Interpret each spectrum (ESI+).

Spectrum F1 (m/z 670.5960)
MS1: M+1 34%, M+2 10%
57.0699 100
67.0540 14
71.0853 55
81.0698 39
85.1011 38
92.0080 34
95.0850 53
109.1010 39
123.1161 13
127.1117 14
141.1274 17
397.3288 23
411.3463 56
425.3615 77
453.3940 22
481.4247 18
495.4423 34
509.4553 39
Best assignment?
triacylglycerol; TG 37:0; C40H76O6; [M+NH4]+. It comes off at 1359 s. Collision energy 30.
Peak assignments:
- 57.0699: C4H9+
- 67.0540: C5H7+
- 71.0853: C5H11+
- 81.0698: C6H9+
- 85.1011: C6H13+
- 95.0850: C7H11+
- 109.1010: C8H13+
- 123.1161: C9H15+
- 127.1117: C8H15O+
- 141.1274: C9H17O+
- 411.3463: C25H47O4+
- 425.3615: C26H49O4+
- 453.3940: C28H53O4+
- 481.4247: C30H57O4+
- 509.4553: C32H61O4+

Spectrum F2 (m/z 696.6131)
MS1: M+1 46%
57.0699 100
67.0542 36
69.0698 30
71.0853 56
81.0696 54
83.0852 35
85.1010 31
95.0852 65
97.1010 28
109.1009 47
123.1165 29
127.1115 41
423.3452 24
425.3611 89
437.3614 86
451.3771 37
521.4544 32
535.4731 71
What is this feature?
Lipid: TG 39:1 (C42H78O6, [M+NH4]+). It comes off at 1359 s. Collision energy 30.
Peak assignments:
- 57.0699: C4H9+
- 67.0542: C5H7+
- 69.0698: C5H9+
- 71.0853: C5H11+
- 81.0696: C6H9+
- 83.0852: C6H11+
- 85.1010: C6H13+
- 95.0852: C7H11+
- 97.1010: C7H13+
- 109.1009: C8H13+
- 123.1165: C9H15+
- 127.1115: C8H15O+
- 423.3452: C26H47O4+
- 425.3611: C26H49O4+
- 437.3614: C27H49O4+
- 451.3771: C28H51O4+
- 521.4544: C33H61O4+

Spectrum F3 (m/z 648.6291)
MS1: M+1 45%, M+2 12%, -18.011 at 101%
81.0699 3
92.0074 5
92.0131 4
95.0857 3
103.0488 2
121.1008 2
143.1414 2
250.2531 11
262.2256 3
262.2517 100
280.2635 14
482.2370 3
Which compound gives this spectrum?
Ion formula C42H82NO3+; adduct and structure open. It comes off at 1359 s. Collision energy 30.
Peak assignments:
- 250.2531: C17H32N+
- 262.2517: C18H32N+
- 280.2635: C18H34NO+

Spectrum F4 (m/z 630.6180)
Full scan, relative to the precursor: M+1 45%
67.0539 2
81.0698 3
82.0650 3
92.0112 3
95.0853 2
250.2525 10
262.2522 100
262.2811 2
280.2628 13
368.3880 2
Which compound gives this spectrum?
Ion formula C42H80NO2+; adduct and structure open. It comes off at 1358 s. Collision energy 30.
Peak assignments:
- 250.2525: C17H32N+
- 262.2522: C18H32N+
- 280.2628: C18H34NO+

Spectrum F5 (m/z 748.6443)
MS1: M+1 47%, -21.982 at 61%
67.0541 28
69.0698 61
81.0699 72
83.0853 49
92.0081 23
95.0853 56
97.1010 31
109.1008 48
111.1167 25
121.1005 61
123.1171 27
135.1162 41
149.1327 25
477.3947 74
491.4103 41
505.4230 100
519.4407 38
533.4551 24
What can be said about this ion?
triacylglycerol; TG 43:3; C46H82O6; [M+NH4]+. It comes off at 1359 s. Collision energy 30.
Peak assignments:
- 67.0541: C5H7+
- 69.0698: C5H9+
- 81.0699: C6H9+
- 83.0853: C6H11+
- 95.0853: C7H11+
- 97.1010: C7H13+
- 109.1008: C8H13+
- 111.1167: C8H15+
- 121.1005: C9H13+
- 123.1171: C9H15+
- 135.1162: C10H15+
- 149.1327: C11H17+
- 505.4230: C32H57O4+
- 519.4407: C33H59O4+
- 533.4551: C34H61O4+

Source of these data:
Organism or sample type: Mus musculus
Instrument: Thermo Q Exactive Orbitrap
This injection: material: differentiated adipocytes (cultured cells); dose: 100 uM; genotype: wild type; time: 96 h; strain: 3T3-L1; treatment: odd-chain fatty acid mix (FA 15:0, FA 17:0)
Study: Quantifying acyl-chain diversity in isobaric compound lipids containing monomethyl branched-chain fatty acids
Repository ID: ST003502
